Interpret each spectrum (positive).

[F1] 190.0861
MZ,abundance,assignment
71.0497,0.031,
73.0289,0.094,
86.0968,0.020,
118.0653,0.483,C8H8N+ (C3H4O2 lost)
130.0652,1.000,C9H8N+ (C2H4O2 lost)
144.0807,0.870,C10H10N+ (CH2O2 lost)
149.0448,0.033,
160.0754,0.075,C10H10NO+ (CH2O lost)
167.0557,0.032,
172.0755,0.487,C11H10NO+ (H2O lost)
190.0865,0.395,C11H12NO2+ precursor
-> Level 3: related to the [M+H]+ ion of Indolelactic acid, O=C(O)C(O)Cc1c[nH]c2ccccc12, with -O (-15.9949 Da). Likely C11H11NO2, observed as [M+H]+. Treat the relationship as a lead only. Observed at 404 s.

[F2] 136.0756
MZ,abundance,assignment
55.9352,0.010,
65.0393,0.011,
91.0546,0.350,C7H7+ (CH3NO lost)
93.0577,0.176,C6H7N+•
107.0493,0.007,
108.0811,0.230,C7H10N+ (CO lost)
109.0650,0.136,C7H9O+ (HCN lost)
118.0653,0.211,C8H8N+ (H2O lost)
119.0493,0.181,C8H7O+ (NH3 lost)
136.0757,1.000,C8H10NO+ precursor
-> Composition C8H10NO+; not identified further. May be an in-source fragment. Observed at 437 s.

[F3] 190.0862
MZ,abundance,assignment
73.0291,0.084,C3H5O2+
86.0970,0.027,
118.0653,0.552,C8H8N+ (C3H4O2 lost)
130.0652,1.000,C9H8N+ (C2H4O2 lost)
132.0806,0.027,
144.0445,0.626,C9H6NO+ (C2H6O lost)
144.0808,0.924,C10H10N+ (CH2O2 lost)
160.0759,0.097,C10H10NO+ (CH2O lost)
167.0547,0.029,
172.0756,0.435,C11H10NO+ (H2O lost)
190.0859,0.443,C11H12NO2+ precursor
-> Ion C11H12NO2+, likely [M+H]+ of C11H11NO2; structure open. Likely class: Indoles and derivatives. Observed at 382 s.
Ranked candidates for C11H11NO2 [M+H]+: 2-hydroxy-3-(1H-indol-3-yl)propanal, O=CC(O)Cc1c[nH]c2ccccc12: 16%; 2-hydroxy-3-(1H-indol-2-yl)propanal, O=CC(O)Cc1cc2ccccc2[nH]1: 5%; other: 79%

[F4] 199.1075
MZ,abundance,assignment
69.0706,0.057,C5H9+
70.0657,0.052,C4H8N+
85.0401,0.195,C3H5N2O+
86.0967,0.096,C5H12N+
92.0380,0.033,
97.0401,0.159,C4H5N2O+
100.0756,0.048,C5H10NO+ (C4H5NO2 lost)
111.0442,0.041,C6H7O2+ (C3H8N2O lost)
111.0554,0.045,C5H7N2O+ (C4H8O2 lost)
125.0702,0.034,
153.1022,1.000,C8H13N2O+ (CH2O2 lost)
171.7995,0.037,
181.0975,0.044,C9H13N2O2+ (H2O lost)
182.0961,0.330,
-> Ion C9H15N2O3+, likely [M+H]+ of C9H14N2O3; structure open. Observed at 436 s.
Ranked candidates for C9H14N2O3 [M+H]+: 2-[(2-isocyanoacetyl)amino]-4-methylpentanoic acid, [C-]#[N+]CC(=O)NC(CC(C)C)C(=O)O: 25%; 4-methyl-2-(2-oxo-1H-imidazol-3-yl)pentanoic acid, CC(C)CC(C(=O)O)n1cc[nH]c1=O: 7%; other: 68%

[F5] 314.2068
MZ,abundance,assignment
56.0501,0.063,C3H6N+
58.0659,0.027,
69.0705,0.040,C5H9+
72.0813,0.029,
86.0969,0.272,C5H12N+
98.0968,0.121,C6H12N+
112.1123,0.308,C7H14N+
141.1386,0.084,C8H17N2+
155.1179,0.477,C8H15N2O+
169.1335,0.308,C9H17N2O+
197.1284,0.200,C10H17N2O2+
201.1233,1.000,C9H17N2O3+
-> Composition C15H28N3O4+; not identified further. Observed at 395 s.

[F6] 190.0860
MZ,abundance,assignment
73.0290,0.109,
118.0653,0.625,C8H8N+ (C3H4O2 lost)
130.0652,1.000,C9H8N+ (C2H4O2 lost)
132.0807,0.026,C9H10N+ (C2H2O2 lost)
144.0808,0.905,C10H10N+ (CH2O2 lost)
160.0758,0.086,C10H10NO+ (CH2O lost)
172.0756,0.403,C11H10NO+ (H2O lost)
190.0861,0.382,C11H12NO2+ precursor
-> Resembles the [M+H]+ spectrum of Indolelactic acid (O=C(O)C(O)Cc1c[nH]c2ccccc12, m/z 206.0812); the precursor differs by -O. So [M+H]+ of C11H11NO2. The formula is firmer than the structure. Observed at 393 s.

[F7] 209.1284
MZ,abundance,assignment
69.0705,0.062,C5H9+
70.0658,0.429,C4H8N+
77.8825,0.030,
84.0811,0.144,C5H10N+
86.0971,0.330,C5H12N+
98.0968,0.102,C6H12N+
125.0711,0.202,C6H9N2O+ (C5H8O lost)
149.1073,0.059,C9H13N2+ (C2H4O2 lost)
154.0778,0.029,
167.0815,0.045,C8H11N2O2+ (C3H6 lost)
177.1024,0.044,C10H13N2O+ (CH4O lost)
181.1335,0.612,C10H17N2O+ (CO lost)
191.1180,0.104,C11H15N2O+ (H2O lost)
209.1286,1.000,C11H17N2O2+ precursor
-> Composition C11H17N2O2+; not identified further. Observed at 367 s.

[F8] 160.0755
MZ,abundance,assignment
72.9377,0.011,
91.0547,0.020,C7H7+ (C3H3NO lost)
92.0306,0.017,
113.9640,0.028,
115.0543,0.036,C9H7+ (CH3NO lost)
117.0576,0.044,
117.0704,0.010,
118.0653,0.180,C8H8N+ (C2H2O lost)
130.0650,0.052,C9H8N+ (CH2O lost)
131.0730,0.031,
132.0440,0.009,
132.0808,0.446,C9H10N+ (CO lost)
142.0650,0.042,C10H8N+ (H2O lost)
160.0757,1.000,C10H10NO+ precursor
-> Composition C10H10NO+; not identified further. Observed at 401 s.

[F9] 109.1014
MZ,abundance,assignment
53.0393,0.035,C4H5+ (C4H8 lost)
55.0550,0.072,C4H7+ (C4H6 lost)
65.0392,0.031,
67.0549,0.809,C5H7+ (C3H6 lost)
67.9355,0.080,
69.0705,0.034,C5H9+ (C3H4 lost)
79.0548,0.101,C6H7+ (C2H6 lost)
81.0342,0.057,
81.0704,0.333,C6H9+ (C2H4 lost)
91.0546,0.024,
94.0417,0.022,
107.0491,0.019,
107.0859,0.035,
109.1015,1.000,C8H13+ precursor
-> Composition C8H13+; not identified further. Observed at 367 s.

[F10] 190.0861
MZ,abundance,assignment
55.0186,0.021,
73.0290,0.085,C3H5O2+
86.0968,0.024,
92.0303,0.021,
118.0654,0.486,C8H8N+ (C3H4O2 lost)
130.0653,1.000,C9H8N+ (C2H4O2 lost)
144.0809,0.866,C10H10N+ (CH2O2 lost)
149.0454,0.071,
160.0756,0.081,C10H10NO+ (CH2O lost)
162.0553,0.023,
162.0916,0.022,
167.0550,0.067,
172.0757,0.399,C11H10NO+ (H2O lost)
190.0861,0.399,C11H12NO2+ precursor
-> Ion C11H12NO2+, likely [M+H]+ of C11H11NO2; structure open. Likely class: Indoles and derivatives. Observed at 416 s.
Ranked candidates for C11H11NO2 [M+H]+: 2-hydroxy-3-(1H-indol-3-yl)propanal, O=CC(O)Cc1c[nH]c2ccccc12: 16%; 2-hydroxy-3-(1H-indol-2-yl)propanal, O=CC(O)Cc1cc2ccccc2[nH]1: 5%; other: 79%

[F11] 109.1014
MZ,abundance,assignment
53.0393,0.023,
55.0550,0.084,C4H7+ (C4H6 lost)
65.0393,0.026,
67.0549,0.904,C5H7+ (C3H6 lost)
67.9356,0.088,
69.0705,0.034,
79.0548,0.064,C6H7+ (C2H6 lost)
81.0704,0.361,C6H9+ (C2H4 lost)
91.0546,0.026,
94.0416,0.024,
107.0860,0.040,
109.1014,1.000,C8H13+ precursor
-> Composition C8H13+; not identified further. May be an in-source fragment. Observed at 429 s.

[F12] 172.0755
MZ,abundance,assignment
55.0186,0.023,
74.0970,0.050,
89.9405,0.037,
99.0444,0.046,
107.9508,0.034,
130.0653,0.034,
130.9665,0.146,
143.0732,0.047,
144.0808,0.918,C10H10N+ (CO lost)
148.9770,0.082,
154.0653,0.051,C11H8N+ (H2O lost)
172.0756,1.000,C11H10NO+ precursor
-> Composition C11H10NO+; not identified further. Observed at 405 s.

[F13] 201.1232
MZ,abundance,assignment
56.0502,0.234,C3H6N+
72.0814,0.175,C4H10N+
84.0812,0.047,C5H10N+
86.0968,0.022,
98.0968,0.167,C6H12N+
118.0865,0.034,
144.1017,0.022,
155.1178,1.000,C8H15N2O+ (CH2O2 lost)
183.0334,0.021,
201.1233,0.091,C9H17N2O3+ precursor
-> Composition C9H17N2O3+; not identified further. Observed at 397 s.

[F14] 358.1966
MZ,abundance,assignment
69.0705,0.110,C5H9+
72.0813,0.323,C4H10N+
86.0969,1.000,C5H12N+
98.0968,0.321,C6H12N+
112.1125,0.144,C7H14N+
116.0710,0.186,C5H10NO2+
129.1024,0.122,C6H13N2O+
144.1023,0.374,C7H14NO2+
155.1176,0.178,C8H15N2O+
156.1021,0.520,C8H14NO2+
185.1288,0.270,C9H17N2O2+
201.1232,0.359,C9H17N2O3+
213.1233,0.661,C10H17N2O3+
312.1903,0.282,
-> Ion C16H28N3O6+, likely [M+H]+ of C16H27N3O6; structure open. Observed at 399 s.

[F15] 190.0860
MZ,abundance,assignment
73.0289,0.131,
86.0968,0.051,
118.0653,0.615,C8H8N+ (C3H4O2 lost)
130.0651,1.000,C9H8N+ (C2H4O2 lost)
132.0808,0.027,C9H10N+ (C2H2O2 lost)
144.0444,0.051,
144.0807,0.952,C10H10N+ (CH2O2 lost)
160.0757,0.090,C10H10NO+ (CH2O lost)
172.0401,0.029,
172.0755,0.469,C11H10NO+ (H2O lost)
190.0861,0.466,C11H12NO2+ precursor
-> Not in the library, but it fragments like Indolelactic acid (O=C(O)C(O)Cc1c[nH]c2ccccc12) offset by -15.9949 = -O. So [M+H]+ of C11H11NO2. Treat the relationship as a lead only. Observed at 429 s.

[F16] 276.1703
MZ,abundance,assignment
98.0968,0.069,C6H12N+
106.0655,0.041,C7H8N+
120.0446,1.000,C7H6NO+
132.0444,0.067,C8H6NO+
157.1336,0.042,C8H17N2O+
217.1335,0.108,C13H17N2O+ (C2H5NO lost)
234.1598,0.085,C13H20N3O+ (C2H2O lost)
276.1705,0.143,C15H22N3O2+ precursor
-> Ion formula probably C15H22N3O2+. Observed at 443 s.

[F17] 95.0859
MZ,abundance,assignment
53.0394,0.029,C4H5+ (C3H6 lost)
55.0550,0.190,C4H7+ (C3H4 lost)
65.0392,0.039,C5H5+ (C2H6 lost)
67.0549,0.695,C5H7+ (C2H4 lost)
91.0547,0.021,
93.0703,0.111,
95.0859,1.000,C7H11+ precursor
-> Composition C7H11+; not identified further. Observed at 376 s.
Ranked candidates for C7H12O [M+H-H2O]+: 2E,4Z-Heptadien-1-ol, CCC=CC=CCO: 13%; other: 87%

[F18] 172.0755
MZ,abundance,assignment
55.0186,0.031,
89.9402,0.050,
107.9505,0.043,
112.0759,0.035,
130.0651,0.040,
130.9664,0.171,
143.0732,0.042,
144.0808,1.000,C10H10N+ (CO lost)
148.9770,0.090,
154.0649,0.031,
172.0756,0.974,C11H10NO+ precursor
-> Composition C11H10NO+; not identified further. Observed at 416 s.

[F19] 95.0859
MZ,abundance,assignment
53.0394,0.044,C4H5+ (C3H6 lost)
55.0186,0.015,
55.0550,0.218,C4H7+ (C3H4 lost)
65.0393,0.043,C5H5+ (C2H6 lost)
67.0549,0.686,C5H7+ (C2H4 lost)
91.0547,0.016,
93.0703,0.133,
95.0859,1.000,C7H11+ precursor
-> Composition C7H11+; not identified further. Observed at 397 s.
Ranked candidates for C7H12O [M+H-H2O]+: 2E,4Z-Heptadien-1-ol, CCC=CC=CCO: 13%; other: 87%

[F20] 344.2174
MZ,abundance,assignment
86.0606,0.046,C4H8NO+
86.0969,0.166,C5H12N+
114.1280,0.102,C7H16N+
118.0866,0.054,C5H12NO2+
129.1021,0.075,C6H13N2O+
142.1227,1.000,C8H16NO+
153.1387,0.060,C9H17N2+
170.1178,0.077,C9H16NO2+
175.1075,0.050,C7H15N2O3+
181.1332,0.072,C10H17N2O+
199.1441,0.324,C10H19N2O2+
227.1389,0.188,C11H19N2O3+
231.1338,0.487,C10H19N2O4+
344.2215,0.078,C16H30N3O5+ precursor
-> Composition C16H30N3O5+; not identified further. Observed at 410 s.

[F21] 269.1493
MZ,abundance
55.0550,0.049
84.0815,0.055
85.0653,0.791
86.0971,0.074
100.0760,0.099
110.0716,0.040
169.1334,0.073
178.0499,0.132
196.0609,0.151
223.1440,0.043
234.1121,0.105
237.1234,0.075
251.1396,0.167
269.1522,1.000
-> No confident match or formula. Observed at 370 s.

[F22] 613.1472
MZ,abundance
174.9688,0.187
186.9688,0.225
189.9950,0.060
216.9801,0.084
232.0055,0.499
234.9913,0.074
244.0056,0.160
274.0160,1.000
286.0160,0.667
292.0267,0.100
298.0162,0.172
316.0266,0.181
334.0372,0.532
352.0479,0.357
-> Unknown. Observed at 392 s.

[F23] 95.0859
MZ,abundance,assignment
53.0393,0.032,C4H5+ (C3H6 lost)
55.0550,0.229,C4H7+ (C3H4 lost)
65.0392,0.030,C5H5+ (C2H6 lost)
67.0549,0.712,C5H7+ (C2H4 lost)
80.0626,0.018,
93.0703,0.130,
95.0859,1.000,C7H11+ precursor
-> Composition C7H11+; not identified further. Observed at 422 s.
Ranked candidates for C7H12O [M+H-H2O]+: 2E,4Z-Heptadien-1-ol, CCC=CC=CCO: 13%; other: 87%

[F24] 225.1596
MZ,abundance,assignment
86.0970,0.037,C5H12N+
137.0712,0.020,
165.1385,0.218,C10H17N2+ (C2H4O2 lost)
207.1493,0.777,C12H19N2O+ (H2O lost)
225.1597,1.000,C12H21N2O2+ precursor
-> Ion C12H21N2O2+, likely [M+H]+ of C12H20N2O2; structure open. Observed at 421 s.

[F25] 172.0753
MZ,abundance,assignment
55.0186,0.030,
69.0706,0.051,
104.0345,0.118,
116.0345,0.118,
117.0702,0.021,
130.0653,0.036,C9H8N+ (C2H2O lost)
143.0730,0.041,
144.0808,0.857,C10H10N+ (CO lost)
145.0648,0.018,
154.0652,0.050,C11H8N+ (H2O lost)
172.0756,1.000,C11H10NO+ precursor
-> Composition C11H10NO+; not identified further. Observed at 395 s.

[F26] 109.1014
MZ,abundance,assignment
55.0550,0.063,C4H7+ (C4H6 lost)
65.0391,0.021,
67.0549,0.834,C5H7+ (C3H6 lost)
67.9355,0.053,
69.0705,0.029,
79.0547,0.077,C6H7+ (C2H6 lost)
81.0343,0.019,
81.0704,0.344,C6H9+ (C2H4 lost)
91.0546,0.036,
94.0418,0.021,
107.0859,0.033,
109.1015,1.000,C8H13+ precursor
-> Composition C8H13+; not identified further. Observed at 439 s.

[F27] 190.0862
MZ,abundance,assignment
70.0657,0.025,
73.0290,0.069,C3H5O2+
86.0970,0.045,
118.0653,0.363,C8H8N+ (C3H4O2 lost)
130.0652,1.000,C9H8N+ (C2H4O2 lost)
144.0808,0.803,C10H10N+ (CH2O2 lost)
160.0759,0.063,C10H10NO+ (CH2O lost)
172.0756,0.385,C11H10NO+ (H2O lost)
190.0861,0.240,C11H12NO2+ precursor
-> Composition C11H12NO2+; not identified further. Observed at 371 s.

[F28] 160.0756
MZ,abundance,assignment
56.9220,0.017,
72.9377,0.039,
98.1190,0.016,
113.9641,0.114,
115.0538,0.020,C9H7+ (CH3NO lost)
118.0655,0.198,C8H8N+ (C2H2O lost)
130.0652,0.031,C9H8N+ (CH2O lost)
132.0448,0.028,C8H6NO+ (C2H4 lost)
132.0808,0.387,C9H10N+ (CO lost)
142.0653,0.029,C10H8N+ (H2O lost)
160.0756,1.000,C10H10NO+ precursor
-> Composition C10H10NO+; not identified further. Observed at 419 s.

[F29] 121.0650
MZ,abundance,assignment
53.0393,0.073,C4H5+ (C4H4O lost)
55.0550,0.042,C4H7+ (C4H2O lost)
65.0392,0.045,C5H5+ (C3H4O lost)
67.0547,0.030,C5H7+ (C3H2O lost)
79.0548,0.191,C6H7+ (C2H2O lost)
84.9601,0.039,
91.0547,0.259,C7H7+ (CH2O lost)
92.0365,0.055,
93.0703,0.661,C7H9+ (CO lost)
95.0497,0.042,C6H7O+ (C2H2 lost)
103.0546,0.272,C8H7+ (H2O lost)
105.0455,0.029,
105.0701,0.146,
121.0650,1.000,C8H9O+ precursor
-> Composition C8H9O+; not identified further. Observed at 367 s.

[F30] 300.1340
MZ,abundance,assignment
70.0658,0.128,C4H8N+
128.0706,0.050,C6H10NO2+
139.0864,0.058,C7H11N2O+
153.0782,0.043,
155.0813,0.097,C7H11N2O2+
157.0761,0.069,C10H9N2+
167.0815,0.089,C8H11N2O2+
175.0865,0.127,C10H11N2O+
179.0822,0.036,
204.1031,0.040,C12H14NO2+ (C4H4N2O lost)
254.1286,0.090,C15H16N3O+ (CH2O2 lost)
264.1128,0.238,
282.1240,1.000,C16H16N3O2+ (H2O lost)
300.1365,0.200,C16H18N3O3+ precursor
-> Ion C16H18N3O3+, likely [M+H]+ of C16H17N3O3; structure open. Observed at 376 s.
Ranked candidates for C16H17N3O3 [M+H]+: O=C1C2CC3(O)c4ccccc4NC3N2C(=O)C2CCCN12: 52%; other: 48%

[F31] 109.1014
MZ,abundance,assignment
53.0393,0.022,
55.0550,0.086,C4H7+ (C4H6 lost)
65.0392,0.023,
67.0549,0.915,C5H7+ (C3H6 lost)
67.9356,0.083,
69.0705,0.034,
79.0548,0.108,C6H7+ (C2H6 lost)
81.0704,0.367,C6H9+ (C2H4 lost)
91.0546,0.024,
94.0417,0.020,
107.0859,0.031,
109.1015,1.000,C8H13+ precursor
-> Composition C8H13+; not identified further. Observed at 417 s.

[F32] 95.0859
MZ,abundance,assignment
53.0394,0.030,
55.0550,0.269,C4H7+ (C3H4 lost)
65.0393,0.107,C5H5+ (C2H6 lost)
67.0549,0.975,C5H7+ (C2H4 lost)
93.0703,0.129,
95.0859,1.000,C7H11+ precursor
-> Composition C7H11+; not identified further. Observed at 435 s.
Ranked candidates for C7H12O [M+H-H2O]+: 2E,4Z-Heptadien-1-ol, CCC=CC=CCO: 13%; other: 87%

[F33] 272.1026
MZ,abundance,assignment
212.0818,0.525,C12H10N3O+ (C2H4O2 lost)
226.0975,0.037,
254.0922,1.000,C14H12N3O2+ (H2O lost)
272.1028,0.435,C14H14N3O3+ precursor
-> Ion C14H14N3O3+, likely [M+H]+ of C14H13N3O3; structure open. Observed at 386 s.

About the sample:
Species: Caenorhabditis elegans
MS platform: Q Exactive HF
Preparation in this study: Methanol extraction of lyophilized worm pellets or spent medium; Vanquish UHPLC, Hypersil GOLD C18, water-acetonitrile with 0.1% formic acid; Q Exactive HF, positive mode, MS2 acquisition.
Run details: genotype: wild type (N2); method: MS2 acquisition: top5; material: spent medium (exo-metabolome)
Title: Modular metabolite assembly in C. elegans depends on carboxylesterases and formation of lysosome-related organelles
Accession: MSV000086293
